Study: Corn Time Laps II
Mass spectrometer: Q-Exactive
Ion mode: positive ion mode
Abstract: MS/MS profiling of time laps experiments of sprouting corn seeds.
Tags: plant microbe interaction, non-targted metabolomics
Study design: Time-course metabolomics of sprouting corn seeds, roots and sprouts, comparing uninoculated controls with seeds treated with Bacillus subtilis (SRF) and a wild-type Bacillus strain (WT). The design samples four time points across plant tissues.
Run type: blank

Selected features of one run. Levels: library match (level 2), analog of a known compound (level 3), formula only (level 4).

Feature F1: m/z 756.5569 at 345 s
76.0508 : 4%
79.0545 : 5% "C6H7+"
81.0700 : 6% "C6H9+"
83.0853 : 5% "C6H11+"
86.0967 : 7% "C5H12N+"
95.0855 : 17% "C7H11+"
156.9638 : 18%
169.0255 : 9% "C4H10O5P+"
184.0732 : 100% "C5H15NO4P+"
208.0561 : 5%
325.2107 : 7%
326.2146 : 10%
340.2878 : 5%
407.2134 : 4%
422.7891 : 5%
453.2370 : 9%
475.2216 : 9%
476.2213 : 16%
505.5368 : 5% "C35H69O+"
599.5047 : 81% "C39H67O4+ (C3H12NO4P lost)"
Interpretation: Fragments are those of a phosphatidylcholine. Mass fits PC 34:3, C42H78NO8P, as [M+H]+.

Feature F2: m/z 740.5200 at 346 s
79.0542 : 5% "C6H7+"
81.0699 : 29% "C6H9+"
93.0695 : 6% "C7H9+"
95.0852 : 19% "C7H11+"
109.1007 : 6% "C8H13+"
121.1013 : 5% "C9H13+"
250.1477 : 5%
306.2765 : 23%
309.2784 : 8% "C20H37O2+"
599.5027 : 100% "C39H67O4+ (C2H8NO4P lost)"
689.0173 : 5%
Interpretation: [M+H]+ of PE 36:4, C41H74NO8P (rule-based lipid annotation).

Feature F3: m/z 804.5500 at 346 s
81.0700 : 24% "C6H9+"
86.0965 : 47% "C5H12N+"
92.8789 : 6%
95.0857 : 9% "C7H11+"
110.0413 : 5%
146.9450 : 5% "CHNaO5P+"
146.9817 : 100% "C2H5NaO4P+"
208.2313 : 5%
306.7157 : 7%
407.9413 : 6%
590.1815 : 6%
621.4852 : 82%
745.4719 : 33%
804.5451 : 22% "precursor"
Interpretation: Likely formula C44H80NO8P ([M+Na]+, ion C44H80NNaO8P+). Class: Glycerophospholipids.

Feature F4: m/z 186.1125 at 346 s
87.0441 : 27% "C4H7O2+ (C5H9NO lost)"
101.0597 : 100% "C5H9O2+ (C4H7NO lost)"
121.9662 : 5%
186.1127 : 29% "precursor"
Interpretation: The ion is C9H16NO3+.

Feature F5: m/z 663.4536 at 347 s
327.0758 : 27%
383.1404 : 46% "C22H24O4P+"
439.2031 : 62% "C26H32O4P+"
495.2656 : 100% "C30H40O4P+ (C12H24 lost)"
551.3282 : 70% "C34H48O4P+ (C8H16 lost)"
607.3901 : 43% "C38H56O4P+ (C4H8 lost)"
663.4512 : 11% "precursor"
Interpretation: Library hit: Tris(2,4-di-tert-butylphenyl)phosphate; C42H63O4P; [M+H]+; CC(C)(C)c1ccc(OP(=O)(Oc2ccc(C(C)(C)C)cc2C(C)(C)C)Oc2ccc(C(C)(C)C)cc2C(C)(C)C)c(C(C)(C)C)c1. Compound class: Organic acids and derivatives / Organic phosphoric acids and derivatives.

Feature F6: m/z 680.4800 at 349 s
327.0783 : 7%
383.1410 : 37% "C22H24O4P+"
439.2047 : 55% "C26H32O4P+"
495.2650 : 100% "C30H40O4P+ (C12H27N lost)"
551.3289 : 45% "C34H48O4P+ (C8H19N lost)"
607.3911 : 47% "C38H56O4P+ (C4H11N lost)"
620.6341 : 4%
663.4501 : 30% "C42H64O4P+ (NH3 lost)"
Interpretation: [M+NH4]+ of C42H63O4P: Tris(2,4-di-tert-butylphenyl)phosphate, CC(C)(C)c1ccc(OP(=O)(Oc2ccc(C(C)(C)C)cc2C(C)(C)C)Oc2ccc(C(C)(C)C)cc2C(C)(C)C)c(C(C)(C)C)c1, or an isomer much like it. Class: Organic phosphoric acids and derivatives.
Candidates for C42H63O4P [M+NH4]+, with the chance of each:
Tris(2,4-di-tert-butylphenyl)phosphate, CC(C)(C)c1ccc(OP(=O)(Oc2ccc(C(C)(C)C)cc2C(C)(C)C)Oc2ccc(C(C)(C)C)cc2C(C)(C)C)c(C(C)(C)C)c1: 0.43
something else: 0.57

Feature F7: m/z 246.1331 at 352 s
87.0441 : 100% "C4H7O2+ (C7H13NO3 lost)"
101.0597 : 53% "C5H9O2+ (C6H11NO3 lost)"
172.0968 : 52% "C8H14NO3+ (C3H6O2 lost)"
186.1126 : 34% "C9H16NO3+ (C2H4O2 lost)"
Interpretation: Likely formula C11H19NO5 ([M+H]+, ion C11H20NO5+). Class: Carboxylic acids and derivatives.
Candidates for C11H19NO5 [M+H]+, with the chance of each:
CCC(=O)OCCN(CCOC(C)=O)C(C)=O (in silico): 0.14
CCC(=O)N(CCOC(C)=O)CCOC(C)=O (in silico): 0.05
something else: 0.81

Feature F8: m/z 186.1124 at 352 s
87.0441 : 23% "C4H7O2+ (C5H9NO lost)"
101.0597 : 100% "C5H9O2+ (C4H7NO lost)"
186.1127 : 28% "precursor"
Interpretation: The ion is C9H16NO3+.

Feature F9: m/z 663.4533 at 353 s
289.0984 : 8%
345.1621 : 9%
383.1400 : 17% "C22H24O4P+"
439.2032 : 31% "C26H32O4P+"
495.2648 : 56% "C30H40O4P+ (C12H24 lost)"
551.3282 : 100% "C34H48O4P+ (C8H16 lost)"
607.3912 : 53% "C38H56O4P+ (C4H8 lost)"
663.4521 : 44% "precursor"
Interpretation: Level 2: Tris(2,4-di-tert-butylphenyl)phosphate | C42H63O4P | [M+H]+ | CC(C)(C)c1ccc(OP(=O)(Oc2ccc(C(C)(C)C)cc2C(C)(C)C)Oc2ccc(C(C)(C)C)cc2C(C)(C)C)c(C(C)(C)C)c1 May be an in-source fragment of F6.

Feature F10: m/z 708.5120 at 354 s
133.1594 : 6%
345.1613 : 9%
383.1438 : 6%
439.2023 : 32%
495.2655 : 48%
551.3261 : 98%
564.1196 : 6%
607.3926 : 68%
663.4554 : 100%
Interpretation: No confident match or formula.

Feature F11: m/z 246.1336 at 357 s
87.0441 : 100% "C4H7O2+ (C7H13NO3 lost)"
101.0597 : 64% "C5H9O2+ (C6H11NO3 lost)"
130.0865 : 4% "C6H12NO2+ (C5H8O3 lost)"
172.0966 : 50% "C8H14NO3+ (C3H6O2 lost)"
186.1128 : 38% "C9H16NO3+ (C2H4O2 lost)"
Interpretation: Likely formula C11H19NO5 ([M+H]+, ion C11H20NO5+). Class: Carboxylic acids and derivatives.
Candidates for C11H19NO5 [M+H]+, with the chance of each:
CCC(=O)OCCN(CCOC(C)=O)C(C)=O (in silico): 0.14
CCC(=O)N(CCOC(C)=O)CCOC(C)=O (in silico): 0.05
something else: 0.81

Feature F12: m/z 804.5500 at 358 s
86.0965 : 44% "C5H12N+"
95.0851 : 10% "C7H11+"
146.9817 : 100% "C2H5NaO4P+"
155.0884 : 6%
185.0629 : 5%
408.0616 : 7%
423.4995 : 8%
480.6817 : 6%
599.4950 : 9%
604.2425 : 7%
621.4863 : 43%
713.6604 : 7%
745.4764 : 31% "C41H71NaO8P+ (C3H9N lost)"
757.3281 : 8%
804.5478 : 32% "precursor"
Interpretation: Likely formula C44H80NO8P ([M+Na]+, ion C44H80NNaO8P+). Class: Glycerophospholipids.

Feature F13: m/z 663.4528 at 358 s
327.0767 : 41%
383.1405 : 66% "C22H24O4P+"
439.2026 : 73% "C26H32O4P+"
495.2662 : 74% "C30H40O4P+ (C12H24 lost)"
551.3279 : 100% "C34H48O4P+ (C8H16 lost)"
607.3932 : 41% "C38H56O4P+ (C4H8 lost)"
663.4531 : 26% "precursor"
Interpretation: Formula C42H63O4P, ion [M+H]+. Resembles Tris(2,4-di-tert-butylphenyl)phosphate (CC(C)(C)c1ccc(OP(=O)(Oc2ccc(C(C)(C)C)cc2C(C)(C)C)Oc2ccc(C(C)(C)C)cc2C(C)(C)C)c(C(C)(C)C)c1) but not peak for peak; possibly an isomer.

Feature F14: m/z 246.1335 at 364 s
87.0441 : 100% "C4H7O2+ (C7H13NO3 lost)"
101.0597 : 61% "C5H9O2+ (C6H11NO3 lost)"
172.0966 : 46% "C8H14NO3+ (C3H6O2 lost)"
186.1124 : 34% "C9H16NO3+ (C2H4O2 lost)"
Interpretation: Likely formula C11H19NO5 ([M+H]+, ion C11H20NO5+). Class: Carboxylic acids and derivatives.
Candidates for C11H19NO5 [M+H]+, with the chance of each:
CCC(=O)OCCN(CCOC(C)=O)C(C)=O (in silico): 0.14
CCC(=O)N(CCOC(C)=O)CCOC(C)=O (in silico): 0.05
something else: 0.81

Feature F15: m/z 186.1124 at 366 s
87.0441 : 20% "C4H7O2+ (C5H9NO lost)"
101.0596 : 100% "C5H9O2+ (C4H7NO lost)"
121.9660 : 11%
144.9817 : 5%
186.1129 : 35% "precursor"
Interpretation: The ion is C9H16NO3+.

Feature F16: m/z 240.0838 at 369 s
87.0441 : 71% "C4H7O2+ (C5H8NNaO3 lost)"
158.0812 : 28% "C7H12NO3+ (C2H3NaO2 lost)"
172.0967 : 100% "C8H14NO3+ (CHNaO2 lost)"
240.0842 : 5% "precursor"
Interpretation: Likely formula C9H15NO5 ([M+Na]+, ion C9H15NNaO5+). Another ion of the same compound would help confirm this.

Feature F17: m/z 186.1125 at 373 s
87.0441 : 21% "C4H7O2+ (C5H9NO lost)"
101.0597 : 100% "C5H9O2+ (C4H7NO lost)"
121.9661 : 11%
186.1130 : 32% "precursor"
Interpretation: The ion is C9H16NO3+.

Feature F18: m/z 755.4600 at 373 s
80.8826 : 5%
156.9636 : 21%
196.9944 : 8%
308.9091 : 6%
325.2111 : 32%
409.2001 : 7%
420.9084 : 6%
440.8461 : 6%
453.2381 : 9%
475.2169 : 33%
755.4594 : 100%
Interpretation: Not annotated.

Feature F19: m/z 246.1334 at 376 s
87.0441 : 100% "C4H7O2+ (C7H13NO3 lost)"
101.0596 : 54% "C5H9O2+ (C6H11NO3 lost)"
130.0860 : 5% "C6H12NO2+ (C5H8O3 lost)"
172.0968 : 55% "C8H14NO3+ (C3H6O2 lost)"
186.1126 : 39% "C9H16NO3+ (C2H4O2 lost)"
Interpretation: Likely formula C11H19NO5 ([M+H]+, ion C11H20NO5+). Class: Carboxylic acids and derivatives.
Candidates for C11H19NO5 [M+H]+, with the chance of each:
CCC(=O)OCCN(CCOC(C)=O)C(C)=O (in silico): 0.14
CCC(=O)N(CCOC(C)=O)CCOC(C)=O (in silico): 0.05
something else: 0.81

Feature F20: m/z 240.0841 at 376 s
87.0441 : 64% "C4H7O2+ (C5H8NNaO3 lost)"
103.0757 : 4% "C5H11O2+ (C4H4NNaO3 lost)"
158.0813 : 25% "C7H12NO3+ (C2H3NaO2 lost)"
172.0969 : 100% "C8H14NO3+ (CHNaO2 lost)"
240.0833 : 9% "precursor"
Interpretation: Likely formula C9H15NO5 ([M+Na]+, ion C9H15NNaO5+). Class: Carboxylic acids and derivatives. Another ion of the same compound would help confirm this.
